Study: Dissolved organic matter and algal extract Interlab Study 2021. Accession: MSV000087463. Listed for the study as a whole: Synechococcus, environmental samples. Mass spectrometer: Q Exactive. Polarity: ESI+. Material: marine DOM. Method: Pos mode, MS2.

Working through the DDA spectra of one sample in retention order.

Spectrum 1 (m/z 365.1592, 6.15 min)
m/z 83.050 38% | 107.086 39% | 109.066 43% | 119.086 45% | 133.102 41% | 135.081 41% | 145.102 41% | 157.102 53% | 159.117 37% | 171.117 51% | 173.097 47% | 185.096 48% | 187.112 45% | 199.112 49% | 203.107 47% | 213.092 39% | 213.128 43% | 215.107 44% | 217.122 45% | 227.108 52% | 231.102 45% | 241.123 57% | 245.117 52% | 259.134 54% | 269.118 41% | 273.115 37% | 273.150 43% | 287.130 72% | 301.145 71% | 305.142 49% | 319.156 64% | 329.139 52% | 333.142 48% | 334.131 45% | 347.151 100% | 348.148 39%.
No annotation.

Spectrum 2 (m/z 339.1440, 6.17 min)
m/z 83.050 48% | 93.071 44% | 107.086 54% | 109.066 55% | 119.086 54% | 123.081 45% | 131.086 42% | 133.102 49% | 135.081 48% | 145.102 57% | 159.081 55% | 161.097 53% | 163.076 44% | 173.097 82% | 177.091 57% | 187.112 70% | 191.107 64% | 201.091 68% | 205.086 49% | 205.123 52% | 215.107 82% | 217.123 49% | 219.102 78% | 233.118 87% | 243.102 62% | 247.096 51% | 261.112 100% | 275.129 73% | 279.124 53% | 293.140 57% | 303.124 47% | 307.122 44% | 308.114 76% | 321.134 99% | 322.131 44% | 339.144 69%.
Ion formula C17H23O7+; adduct and structure open. Confidence 1.00.
Fragment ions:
339.144 precursor
321.134 C17H21O6+
303.124 C17H19O5+
293.140 C16H21O5+
279.124 C15H19O5+
275.129 C16H19O4+
261.112 C15H17O4+
243.102 C15H15O3+
233.118 C14H17O3+
219.102 C13H15O3+
217.123 C14H17O2+
215.107 C14H15O2+
205.123 C13H17O2+
201.091 C13H13O2+
191.107 C12H15O2+
187.112 C13H15O+
177.091 C11H13O2+
173.097 C12H13O+
163.076 C10H11O2+
161.097 C11H13O+
159.081 C11H11O+
131.086 C10H11+
119.086 C9H11+
109.066 C7H9O+
107.086 C8H11+
93.071 C7H9+
83.050 C5H7O+

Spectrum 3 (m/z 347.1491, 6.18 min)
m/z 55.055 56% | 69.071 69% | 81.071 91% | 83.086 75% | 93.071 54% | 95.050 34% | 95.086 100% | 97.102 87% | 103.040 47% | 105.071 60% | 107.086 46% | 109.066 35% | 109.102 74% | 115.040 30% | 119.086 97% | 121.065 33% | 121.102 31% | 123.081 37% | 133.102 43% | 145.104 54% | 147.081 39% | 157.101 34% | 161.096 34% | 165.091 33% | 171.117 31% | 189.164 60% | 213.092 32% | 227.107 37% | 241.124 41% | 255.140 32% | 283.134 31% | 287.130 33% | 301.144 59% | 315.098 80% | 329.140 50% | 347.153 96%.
Ion formula C19H23O6+; adduct and structure open. Possibly formed in the source. Confidence 1.00.
Fragment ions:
347.153 precursor
329.140 C19H21O5+
301.144 C18H21O4+
287.130 C17H19O4+
283.134 C18H19O3+
255.140 C17H19O2+
241.124 C16H17O2+
227.107 C15H15O2+
213.092 C14H13O2+
171.117 C13H15+
165.091 C10H13O2+
161.096 C11H13O+
157.101 C12H13+
147.081 C10H11O+
121.065 C8H9O+
119.086 C9H11+
115.040 C5H7O3+
109.102 C8H13+
109.066 C7H9O+
107.086 C8H11+
105.071 C8H9+
103.040 C4H7O3+
97.102 C7H13+
95.086 C7H11+
95.050 C6H7O+
93.071 C7H9+
83.086 C6H11+
81.071 C6H9+
69.071 C5H9+
55.055 C4H7+

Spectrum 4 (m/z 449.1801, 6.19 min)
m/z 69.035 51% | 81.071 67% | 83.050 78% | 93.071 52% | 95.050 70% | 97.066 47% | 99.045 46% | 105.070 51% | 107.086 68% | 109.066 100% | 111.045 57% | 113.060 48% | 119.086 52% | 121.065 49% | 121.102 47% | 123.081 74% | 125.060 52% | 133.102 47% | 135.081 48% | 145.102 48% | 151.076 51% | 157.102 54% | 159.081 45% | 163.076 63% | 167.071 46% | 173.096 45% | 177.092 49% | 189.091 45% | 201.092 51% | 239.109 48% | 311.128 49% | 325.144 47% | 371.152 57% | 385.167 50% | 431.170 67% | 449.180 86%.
C23H29O9+; most likely C23H28O9 as [M+H]+. No structure assigned. Confidence 0.83.
Fragment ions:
449.180 precursor
385.167 C22H25O6+
325.144 C20H21O4+
239.109 C16H15O2+
201.092 C13H13O2+
189.091 C12H13O2+
177.092 C11H13O2+
173.096 C12H13O+
167.071 C9H11O3+
163.076 C10H11O2+
159.081 C11H11O+
157.102 C12H13+
151.076 C9H11O2+
125.060 C7H9O2+
121.065 C8H9O+
119.086 C9H11+
113.060 C6H9O2+
111.045 C6H7O2+
109.066 C7H9O+
107.086 C8H11+
105.070 C8H9+
99.045 C5H7O2+
97.066 C6H9O+
95.050 C6H7O+
93.071 C7H9+
83.050 C5H7O+
81.071 C6H9+
69.035 C4H5O+

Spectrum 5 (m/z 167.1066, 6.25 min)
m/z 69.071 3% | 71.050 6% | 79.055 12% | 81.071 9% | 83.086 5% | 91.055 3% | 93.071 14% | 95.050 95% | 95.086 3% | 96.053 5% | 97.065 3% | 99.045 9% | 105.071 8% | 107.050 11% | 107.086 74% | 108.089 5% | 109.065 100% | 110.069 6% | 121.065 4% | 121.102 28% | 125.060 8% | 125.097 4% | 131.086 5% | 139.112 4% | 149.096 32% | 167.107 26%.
Ion formula C10H15O2+; adduct and structure open. Confidence 1.00.
Fragment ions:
167.107 precursor
149.096 C10H13O+
139.112 C9H15O+
131.086 C10H11+
125.097 C8H13O+
125.060 C7H9O2+
109.065 C7H9O+
107.086 C8H11+
107.050 C7H7O+
105.071 C8H9+
99.045 C5H7O2+
95.050 C6H7O+
93.071 C7H9+
83.086 C6H11+
81.071 C6H9+
79.055 C6H7+
71.050 C4H7O+

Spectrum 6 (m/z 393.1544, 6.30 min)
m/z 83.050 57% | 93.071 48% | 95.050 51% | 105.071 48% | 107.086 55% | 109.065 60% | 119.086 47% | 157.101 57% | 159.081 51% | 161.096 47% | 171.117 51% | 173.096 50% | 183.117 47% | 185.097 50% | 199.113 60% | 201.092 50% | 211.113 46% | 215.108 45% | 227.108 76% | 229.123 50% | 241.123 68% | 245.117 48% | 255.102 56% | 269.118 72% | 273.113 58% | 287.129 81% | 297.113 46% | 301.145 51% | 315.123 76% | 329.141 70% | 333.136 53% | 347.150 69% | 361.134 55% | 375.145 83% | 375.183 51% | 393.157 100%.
C20H25O8+; most likely C20H24O8 as [M+H]+. No structure assigned. Confidence 0.84.
Fragment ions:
393.157 precursor
375.145 C20H23O7+
347.150 C19H23O6+
333.136 C18H21O6+
329.141 C19H21O5+
315.123 C18H19O5+
301.145 C18H21O4+
297.113 C18H17O4+
287.129 C17H19O4+
273.113 C16H17O4+
269.118 C17H17O3+
255.102 C16H15O3+
241.123 C16H17O2+
229.123 C15H17O2+
227.108 C15H15O2+
215.108 C14H15O2+
211.113 C15H15O+
201.092 C13H13O2+
199.113 C14H15O+
185.097 C13H13O+
183.117 C14H15+
173.096 C12H13O+
171.117 C13H15+
161.096 C11H13O+
159.081 C11H11O+
157.101 C12H13+
119.086 C9H11+
109.065 C7H9O+
107.086 C8H11+
105.071 C8H9+
95.050 C6H7O+
93.071 C7H9+
83.050 C5H7O+

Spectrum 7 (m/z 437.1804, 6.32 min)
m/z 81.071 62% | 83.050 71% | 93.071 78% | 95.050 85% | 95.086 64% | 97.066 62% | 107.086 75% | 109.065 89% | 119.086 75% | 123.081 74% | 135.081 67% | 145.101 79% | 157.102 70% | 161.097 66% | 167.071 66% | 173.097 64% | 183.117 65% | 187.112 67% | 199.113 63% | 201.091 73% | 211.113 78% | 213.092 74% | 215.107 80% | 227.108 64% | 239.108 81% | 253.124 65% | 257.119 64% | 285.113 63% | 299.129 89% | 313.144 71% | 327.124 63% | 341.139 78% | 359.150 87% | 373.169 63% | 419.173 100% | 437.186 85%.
Not annotated.

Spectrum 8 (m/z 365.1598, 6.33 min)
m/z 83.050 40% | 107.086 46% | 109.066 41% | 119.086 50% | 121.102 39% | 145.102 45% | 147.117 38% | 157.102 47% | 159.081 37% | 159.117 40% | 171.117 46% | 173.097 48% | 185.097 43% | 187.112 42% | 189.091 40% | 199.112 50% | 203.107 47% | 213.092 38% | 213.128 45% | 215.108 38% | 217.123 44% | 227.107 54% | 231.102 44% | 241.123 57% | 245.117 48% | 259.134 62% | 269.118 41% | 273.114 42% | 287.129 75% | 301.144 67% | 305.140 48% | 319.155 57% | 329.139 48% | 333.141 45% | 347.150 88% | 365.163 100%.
C19H25O7+; most likely C19H24O7 as [M+H]+. No structure assigned. Confidence 0.88.
Fragment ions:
365.163 precursor
347.150 C19H23O6+
329.139 C19H21O5+
319.155 C18H23O5+
305.140 C17H21O5+
301.144 C18H21O4+
287.129 C17H19O4+
273.114 C16H17O4+
269.118 C17H17O3+
259.134 C16H19O3+
245.117 C15H17O3+
241.123 C16H17O2+
231.102 C14H15O3+
227.107 C15H15O2+
217.123 C14H17O2+
215.108 C14H15O2+
213.128 C15H17O+
213.092 C14H13O2+
203.107 C13H15O2+
199.112 C14H15O+
189.091 C12H13O2+
187.112 C13H15O+
185.097 C13H13O+
173.097 C12H13O+
171.117 C13H15+
159.117 C12H15+
159.081 C11H11O+
157.102 C12H13+
147.117 C11H15+
119.086 C9H11+
109.066 C7H9O+
107.086 C8H11+
83.050 C5H7O+

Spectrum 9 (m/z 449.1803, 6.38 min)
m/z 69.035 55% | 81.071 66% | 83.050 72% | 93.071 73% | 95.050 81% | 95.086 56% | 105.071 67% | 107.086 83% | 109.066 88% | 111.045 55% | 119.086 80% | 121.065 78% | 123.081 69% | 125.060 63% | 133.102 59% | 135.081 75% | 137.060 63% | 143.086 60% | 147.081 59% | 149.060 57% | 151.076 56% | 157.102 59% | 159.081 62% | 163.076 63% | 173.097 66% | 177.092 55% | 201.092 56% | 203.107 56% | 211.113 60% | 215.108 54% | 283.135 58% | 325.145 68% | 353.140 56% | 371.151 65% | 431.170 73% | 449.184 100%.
C23H29O9+; most likely C23H28O9 as [M+H]+. No structure assigned. Confidence 0.82.
Fragment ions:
449.184 precursor
371.151 C21H23O6+
353.140 C21H21O5+
325.145 C20H21O4+
283.135 C18H19O3+
215.108 C14H15O2+
211.113 C15H15O+
203.107 C13H15O2+
201.092 C13H13O2+
177.092 C11H13O2+
173.097 C12H13O+
163.076 C10H11O2+
159.081 C11H11O+
157.102 C12H13+
151.076 C9H11O2+
149.060 C9H9O2+
147.081 C10H11O+
143.086 C11H11+
137.060 C8H9O2+
125.060 C7H9O2+
121.065 C8H9O+
119.086 C9H11+
111.045 C6H7O2+
109.066 C7H9O+
107.086 C8H11+
105.071 C8H9+
95.086 C7H11+
95.050 C6H7O+
93.071 C7H9+
83.050 C5H7O+
81.071 C6H9+
69.035 C4H5O+

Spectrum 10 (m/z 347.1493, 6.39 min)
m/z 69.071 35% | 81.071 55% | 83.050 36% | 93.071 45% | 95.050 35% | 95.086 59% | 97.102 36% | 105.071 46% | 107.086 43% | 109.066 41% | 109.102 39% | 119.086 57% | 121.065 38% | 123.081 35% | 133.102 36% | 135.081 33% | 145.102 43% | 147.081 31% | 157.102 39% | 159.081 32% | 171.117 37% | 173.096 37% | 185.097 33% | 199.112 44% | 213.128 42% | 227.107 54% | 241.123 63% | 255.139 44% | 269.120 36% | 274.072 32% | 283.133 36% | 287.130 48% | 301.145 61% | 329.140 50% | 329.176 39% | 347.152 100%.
Ion formula C19H23O6+; adduct and structure open. Confidence 1.00.
Fragment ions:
347.152 precursor
329.140 C19H21O5+
301.145 C18H21O4+
287.130 C17H19O4+
283.133 C18H19O3+
255.139 C17H19O2+
241.123 C16H17O2+
227.107 C15H15O2+
213.128 C15H17O+
199.112 C14H15O+
185.097 C13H13O+
173.096 C12H13O+
171.117 C13H15+
159.081 C11H11O+
157.102 C12H13+
147.081 C10H11O+
121.065 C8H9O+
119.086 C9H11+
109.102 C8H13+
109.066 C7H9O+
107.086 C8H11+
105.071 C8H9+
97.102 C7H13+
95.086 C7H11+
95.050 C6H7O+
93.071 C7H9+
83.050 C5H7O+
81.071 C6H9+
69.071 C5H9+

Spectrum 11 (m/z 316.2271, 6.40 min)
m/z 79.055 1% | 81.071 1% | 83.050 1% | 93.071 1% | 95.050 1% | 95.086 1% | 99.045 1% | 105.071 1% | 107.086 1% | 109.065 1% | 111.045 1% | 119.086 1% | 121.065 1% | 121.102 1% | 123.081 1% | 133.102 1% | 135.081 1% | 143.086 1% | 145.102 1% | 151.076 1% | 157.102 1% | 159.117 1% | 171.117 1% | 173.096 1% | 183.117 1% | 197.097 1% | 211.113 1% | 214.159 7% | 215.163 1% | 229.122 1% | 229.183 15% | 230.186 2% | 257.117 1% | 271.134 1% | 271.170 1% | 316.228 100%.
Ion formula C20H30NO2+; adduct and structure open. Confidence 0.91.
Fragment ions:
316.228 precursor
271.170 C18H23O2+
229.183 C16H23N+•
229.122 C15H17O2+
214.159 C15H20N+
183.117 C14H15+
173.096 C12H13O+
171.117 C13H15+
159.117 C12H15+
157.102 C12H13+
151.076 C9H11O2+
143.086 C11H11+
121.065 C8H9O+
119.086 C9H11+
111.045 C6H7O2+
109.065 C7H9O+
107.086 C8H11+
105.071 C8H9+
99.045 C5H7O2+
95.086 C7H11+
95.050 C6H7O+
93.071 C7H9+
83.050 C5H7O+
81.071 C6H9+
79.055 C6H7+

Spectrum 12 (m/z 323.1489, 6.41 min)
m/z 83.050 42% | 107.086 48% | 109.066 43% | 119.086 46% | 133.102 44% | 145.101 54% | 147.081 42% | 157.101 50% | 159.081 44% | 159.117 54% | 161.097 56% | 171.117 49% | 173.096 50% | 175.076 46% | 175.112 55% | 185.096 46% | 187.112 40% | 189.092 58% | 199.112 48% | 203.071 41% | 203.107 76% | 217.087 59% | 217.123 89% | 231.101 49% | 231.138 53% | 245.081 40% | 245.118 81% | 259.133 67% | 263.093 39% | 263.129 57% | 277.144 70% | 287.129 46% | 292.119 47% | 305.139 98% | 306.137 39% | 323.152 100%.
C17H23O6+; most likely C17H22O6 as [M+H]+. No structure assigned. Confidence 0.89.
Fragment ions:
323.152 precursor
305.139 C17H21O5+
287.129 C17H19O4+
277.144 C16H21O4+
263.129 C15H19O4+
263.093 C14H15O5+
259.133 C16H19O3+
245.118 C15H17O3+
231.138 C15H19O2+
217.123 C14H17O2+
217.087 C13H13O3+
203.107 C13H15O2+
203.071 C12H11O3+
199.112 C14H15O+
189.092 C12H13O2+
187.112 C13H15O+
185.096 C13H13O+
175.112 C12H15O+
175.076 C11H11O2+
173.096 C12H13O+
171.117 C13H15+
161.097 C11H13O+
159.117 C12H15+
159.081 C11H11O+
157.101 C12H13+
147.081 C10H11O+
119.086 C9H11+
109.066 C7H9O+
107.086 C8H11+
83.050 C5H7O+

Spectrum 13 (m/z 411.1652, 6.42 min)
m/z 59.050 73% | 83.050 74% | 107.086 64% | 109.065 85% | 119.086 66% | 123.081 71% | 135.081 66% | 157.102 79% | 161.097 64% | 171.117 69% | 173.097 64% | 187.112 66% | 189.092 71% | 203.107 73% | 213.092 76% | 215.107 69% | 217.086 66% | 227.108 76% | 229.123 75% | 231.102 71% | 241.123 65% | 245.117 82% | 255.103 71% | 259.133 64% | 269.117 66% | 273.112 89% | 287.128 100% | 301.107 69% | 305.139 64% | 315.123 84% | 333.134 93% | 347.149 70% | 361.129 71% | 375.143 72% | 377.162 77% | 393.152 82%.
C20H27O9+; most likely C20H26O9 as [M+H]+. No structure assigned. Confidence 0.94.
Fragment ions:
361.129 C19H21O7+
347.149 C19H23O6+
333.134 C18H21O6+
315.123 C18H19O5+
305.139 C17H21O5+
301.107 C17H17O5+
287.128 C17H19O4+
273.112 C16H17O4+
269.117 C17H17O3+
259.133 C16H19O3+
245.117 C15H17O3+
241.123 C16H17O2+
231.102 C14H15O3+
229.123 C15H17O2+
227.108 C15H15O2+
217.086 C13H13O3+
215.107 C14H15O2+
213.092 C14H13O2+
203.107 C13H15O2+
189.092 C12H13O2+
187.112 C13H15O+
173.097 C12H13O+
171.117 C13H15+
161.097 C11H13O+
157.102 C12H13+
119.086 C9H11+
109.065 C7H9O+
107.086 C8H11+
83.050 C5H7O+
59.050 C3H7O+

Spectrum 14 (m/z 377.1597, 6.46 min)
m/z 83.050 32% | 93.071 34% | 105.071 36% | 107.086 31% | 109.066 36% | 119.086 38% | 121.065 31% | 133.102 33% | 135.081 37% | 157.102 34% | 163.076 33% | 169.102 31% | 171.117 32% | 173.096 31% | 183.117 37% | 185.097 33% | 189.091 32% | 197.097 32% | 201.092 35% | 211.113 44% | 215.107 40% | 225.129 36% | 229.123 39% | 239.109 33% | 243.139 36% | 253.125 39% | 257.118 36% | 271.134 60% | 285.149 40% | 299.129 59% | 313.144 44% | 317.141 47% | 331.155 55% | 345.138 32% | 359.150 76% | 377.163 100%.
Ion formula C20H25O7+; adduct and structure open. Confidence 1.00.
Fragment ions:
377.163 precursor
359.150 C20H23O6+
331.155 C19H23O5+
317.141 C18H21O5+
313.144 C19H21O4+
299.129 C18H19O4+
285.149 C18H21O3+
271.134 C17H19O3+
257.118 C16H17O3+
243.139 C16H19O2+
229.123 C15H17O2+
225.129 C16H17O+
215.107 C14H15O2+
211.113 C15H15O+
201.092 C13H13O2+
197.097 C14H13O+
189.091 C12H13O2+
185.097 C13H13O+
183.117 C14H15+
173.096 C12H13O+
171.117 C13H15+
169.102 C13H13+
163.076 C10H11O2+
157.102 C12H13+
121.065 C8H9O+
119.086 C9H11+
109.066 C7H9O+
107.086 C8H11+
105.071 C8H9+
93.071 C7H9+
83.050 C5H7O+

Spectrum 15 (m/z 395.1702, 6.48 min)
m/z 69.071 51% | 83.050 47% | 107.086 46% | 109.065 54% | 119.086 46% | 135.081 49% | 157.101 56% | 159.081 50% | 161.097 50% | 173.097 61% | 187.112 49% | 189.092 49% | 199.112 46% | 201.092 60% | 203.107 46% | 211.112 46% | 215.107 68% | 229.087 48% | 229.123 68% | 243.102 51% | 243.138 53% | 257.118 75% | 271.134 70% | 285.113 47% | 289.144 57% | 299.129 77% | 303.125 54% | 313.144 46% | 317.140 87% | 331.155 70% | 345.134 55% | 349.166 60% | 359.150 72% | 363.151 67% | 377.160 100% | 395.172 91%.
C20H27O8+; most likely C20H26O8 as [M+H]+. No structure assigned. Confidence 0.93.
Fragment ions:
395.172 precursor
377.160 C20H25O7+
359.150 C20H23O6+
349.166 C19H25O6+
345.134 C19H21O6+
331.155 C19H23O5+
317.140 C18H21O5+
313.144 C19H21O4+
303.125 C17H19O5+
299.129 C18H19O4+
289.144 C17H21O4+
285.113 C17H17O4+
271.134 C17H19O3+
257.118 C16H17O3+
243.138 C16H19O2+
243.102 C15H15O3+
229.123 C15H17O2+
229.087 C14H13O3+
215.107 C14H15O2+
211.112 C15H15O+
203.107 C13H15O2+
201.092 C13H13O2+
199.112 C14H15O+
189.092 C12H13O2+
187.112 C13H15O+
173.097 C12H13O+
161.097 C11H13O+
159.081 C11H11O+
157.101 C12H13+
119.086 C9H11+
109.065 C7H9O+
107.086 C8H11+
83.050 C5H7O+
69.071 C5H9+

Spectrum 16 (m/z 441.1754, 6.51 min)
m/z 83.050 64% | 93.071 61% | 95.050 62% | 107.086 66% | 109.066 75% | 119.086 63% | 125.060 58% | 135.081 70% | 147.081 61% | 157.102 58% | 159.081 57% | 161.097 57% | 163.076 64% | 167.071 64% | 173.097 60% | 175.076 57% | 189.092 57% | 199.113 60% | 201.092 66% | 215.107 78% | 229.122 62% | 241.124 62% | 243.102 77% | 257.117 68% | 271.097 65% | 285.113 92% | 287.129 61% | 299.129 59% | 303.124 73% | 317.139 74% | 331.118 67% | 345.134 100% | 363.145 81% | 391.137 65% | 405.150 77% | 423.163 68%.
C21H29O10+; most likely C21H28O10 as [M+H]+. No structure assigned. Confidence 0.94.
Fragment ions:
363.145 C19H23O7+
345.134 C19H21O6+
331.118 C18H19O6+
317.139 C18H21O5+
303.124 C17H19O5+
299.129 C18H19O4+
287.129 C17H19O4+
257.117 C16H17O3+
243.102 C15H15O3+
241.124 C16H17O2+
215.107 C14H15O2+
201.092 C13H13O2+
199.113 C14H15O+
189.092 C12H13O2+
175.076 C11H11O2+
173.097 C12H13O+
167.071 C9H11O3+
163.076 C10H11O2+
161.097 C11H13O+
159.081 C11H11O+
157.102 C12H13+
147.081 C10H11O+
125.060 C7H9O2+
119.086 C9H11+
109.066 C7H9O+
107.086 C8H11+
95.050 C6H7O+
93.071 C7H9+
83.050 C5H7O+

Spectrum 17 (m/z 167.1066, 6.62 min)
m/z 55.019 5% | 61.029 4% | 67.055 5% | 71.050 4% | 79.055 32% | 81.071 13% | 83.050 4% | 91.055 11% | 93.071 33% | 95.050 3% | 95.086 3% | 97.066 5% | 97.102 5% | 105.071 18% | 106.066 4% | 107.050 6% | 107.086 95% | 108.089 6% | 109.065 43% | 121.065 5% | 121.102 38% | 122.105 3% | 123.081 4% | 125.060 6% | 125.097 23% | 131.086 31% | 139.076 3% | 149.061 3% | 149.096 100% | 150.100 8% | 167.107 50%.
Ion formula C10H15O2+; adduct and structure open. Confidence 1.00.
Fragment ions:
167.107 precursor
149.096 C10H13O+
131.086 C10H11+
125.097 C8H13O+
125.060 C7H9O2+
121.065 C8H9O+
109.065 C7H9O+
107.086 C8H11+
107.050 C7H7O+
105.071 C8H9+
97.102 C7H13+
97.066 C6H9O+
93.071 C7H9+
91.055 C7H7+
83.050 C5H7O+
81.071 C6H9+
79.055 C6H7+
71.050 C4H7O+
67.055 C5H7+
55.019 C3H3O+

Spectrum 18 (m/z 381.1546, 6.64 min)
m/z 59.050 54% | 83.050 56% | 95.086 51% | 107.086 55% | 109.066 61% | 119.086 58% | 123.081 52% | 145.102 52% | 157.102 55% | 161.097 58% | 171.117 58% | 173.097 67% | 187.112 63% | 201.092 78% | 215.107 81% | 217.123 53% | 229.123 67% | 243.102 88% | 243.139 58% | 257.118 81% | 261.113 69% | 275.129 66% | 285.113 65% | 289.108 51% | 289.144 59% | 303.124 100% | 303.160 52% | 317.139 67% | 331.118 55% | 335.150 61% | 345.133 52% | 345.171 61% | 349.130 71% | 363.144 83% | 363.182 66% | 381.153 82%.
No annotation.
